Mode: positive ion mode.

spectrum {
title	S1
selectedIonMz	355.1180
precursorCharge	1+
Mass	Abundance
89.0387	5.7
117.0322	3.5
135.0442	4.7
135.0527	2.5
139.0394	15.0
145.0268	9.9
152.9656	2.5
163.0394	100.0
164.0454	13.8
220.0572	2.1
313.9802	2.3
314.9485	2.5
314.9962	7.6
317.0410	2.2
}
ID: Ion C20H19O6+, likely [M+H]+ of C20H18O6; structure open. Class: Cinnamic acids and derivatives. Estimated probability 0.93. RT = 2.1 min.
Structure candidates for C20H18O6 [M+H]+, most likely first: COc1cc(C=CC(=O)CC(=O)C=Cc2ccc(O)c(O)c2)ccc1O: 0.40; O=C(C=Cc1ccc(O)c(O)c1)OCC(=O)OCC=Cc1ccccc1 (in silico): 0.03; not listed: 0.57
Peak assignments: 89.0387 C7H5+; 135.0442 C8H7O2+; 139.0394 C7H7O3+; 145.0268 C9H5O2+; 163.0394 C9H7O3+

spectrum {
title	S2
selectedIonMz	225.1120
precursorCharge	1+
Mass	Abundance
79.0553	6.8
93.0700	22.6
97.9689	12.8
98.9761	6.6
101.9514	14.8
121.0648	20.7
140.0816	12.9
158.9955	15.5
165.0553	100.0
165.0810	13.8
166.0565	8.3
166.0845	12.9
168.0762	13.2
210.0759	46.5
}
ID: Ion C12H17O4+, likely [M+H]+ of C12H16O4; structure open. Estimated probability 0.90. RT = 3.1 min.
Peak assignments: 79.0553 C6H7+; 93.0700 C7H9+; 121.0648 C8H9O+; 165.0553 C9H9O3+ loss of C3H8O

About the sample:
Organism: Camellia sinensis
Material: green tea
Dataset: Interlaboratory Comparison of Untargeted Mass Spectrometry Data Uncovers Underlying Causes for Variability
Tags: natural products, green tea, comparison
